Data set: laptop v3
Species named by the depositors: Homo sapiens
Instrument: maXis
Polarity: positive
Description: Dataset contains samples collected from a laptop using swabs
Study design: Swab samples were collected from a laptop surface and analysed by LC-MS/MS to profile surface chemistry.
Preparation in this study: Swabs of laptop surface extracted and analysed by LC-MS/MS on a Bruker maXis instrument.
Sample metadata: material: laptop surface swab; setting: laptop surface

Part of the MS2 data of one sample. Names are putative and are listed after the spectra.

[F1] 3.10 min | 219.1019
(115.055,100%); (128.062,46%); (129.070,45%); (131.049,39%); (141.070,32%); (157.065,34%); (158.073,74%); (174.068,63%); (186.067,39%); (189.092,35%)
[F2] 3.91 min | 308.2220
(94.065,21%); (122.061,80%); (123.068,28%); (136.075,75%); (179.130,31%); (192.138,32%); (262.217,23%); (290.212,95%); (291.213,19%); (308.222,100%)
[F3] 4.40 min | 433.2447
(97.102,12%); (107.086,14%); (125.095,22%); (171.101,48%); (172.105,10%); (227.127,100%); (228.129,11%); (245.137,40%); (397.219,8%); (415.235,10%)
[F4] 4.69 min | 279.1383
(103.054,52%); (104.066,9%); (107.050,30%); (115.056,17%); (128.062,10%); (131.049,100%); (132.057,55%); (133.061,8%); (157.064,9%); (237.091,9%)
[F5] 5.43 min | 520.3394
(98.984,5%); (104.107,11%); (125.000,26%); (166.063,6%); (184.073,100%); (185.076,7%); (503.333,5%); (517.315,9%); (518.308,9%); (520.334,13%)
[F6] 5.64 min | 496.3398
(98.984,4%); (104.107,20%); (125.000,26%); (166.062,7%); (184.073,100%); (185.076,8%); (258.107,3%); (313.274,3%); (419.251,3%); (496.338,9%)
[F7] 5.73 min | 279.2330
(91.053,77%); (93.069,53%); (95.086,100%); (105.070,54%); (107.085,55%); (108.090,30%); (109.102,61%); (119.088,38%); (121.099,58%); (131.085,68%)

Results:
F1 (219.1019): Ion formula C13H15O3+; adduct and structure open.
Peak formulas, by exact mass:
115.055 = C9H7+
128.062 = C10H8+•
129.070 = C10H9+ (loss of C3H6O3)
131.049 = C9H7O+ (loss of C4H8O2)
141.070 = C11H9+ (loss of C2H6O3)
157.065 = C11H9O+ (loss of C2H6O2)
158.073 = C11H10O+•
174.068 = C11H10O2+•
186.067 = C12H10O2+•
189.092 = C12H13O2+ (loss of CH2O)
F2 (308.2220): Likely formula C18H29NO3 ([M+H]+, ion C18H30NO3+). Likely class: Pyridines and derivatives.
Peak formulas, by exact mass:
94.065 = C6H8N+
122.061 = C7H8NO+
123.068 = C7H9NO+•
136.075 = C8H10NO+
179.130 = C11H17NO+•
192.138 = C12H18NO+
262.217 = C17H28NO+ (loss of CH2O2)
290.212 = C18H28NO2+ (loss of H2O)
308.222 = C18H30NO3+ precursor
F3 (433.2447): Best ion formula, uncertain: C21H37O9+.
Peak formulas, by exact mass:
97.102 = C7H13+
107.086 = C8H11+
125.095 = C8H13O+
171.101 = C9H15O3+
227.127 = C12H19O4+
245.137 = C12H21O5+
397.219 = C21H33O7+ (loss of 2 H2O)
415.235 = C21H35O8+ (loss of H2O)
F4 (279.1383): Ion formula C19H19O2+; adduct and structure open.
Possible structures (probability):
Oc1ccc2cc1Oc1ccc(cc1)CCC=CC=CC2 as [M+H]+ 0.20
Oc1ccc2cc1Oc1ccc(cc1)CCC=CC(O)CC2 as [M+H-H2O]+ 0.03
something else 0.77
Peak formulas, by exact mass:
103.054 = C8H7+
107.050 = C7H7O+
131.049 = C9H7O+
132.057 = C9H8O+•
237.091 = C16H13O2+ (loss of C3H6)
F5 (520.3394): Level 3: LPC 18:2 | C26H50NO7P | [M+H]+.
Peak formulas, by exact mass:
98.984 = H4O4P+
104.107 = C5H14NO+
125.000 = C2H6O4P+
166.063 = C5H13NO3P+
184.073 = C5H15NO4P+
520.334 = C26H51NO7P+ precursor
F6 (496.3398): [M+H]+ of LPC 16:0, C24H50NO7P (rule-based lipid annotation). The spectrum gives chain length, not branching or attachment site.
Peak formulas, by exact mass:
98.984 = H4O4P+
104.107 = C5H14NO+
125.000 = C2H6O4P+
166.062 = C5H13NO3P+
184.073 = C5H15NO4P+
496.338 = C24H51NO7P+ precursor
F7 (279.2330): Ion formula C18H31O2+; adduct and structure open.
Peak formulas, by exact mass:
91.053 = C7H7+
93.069 = C7H9+
95.086 = C7H11+
105.070 = C8H9+
107.085 = C8H11+
109.102 = C8H13+
131.085 = C10H11+
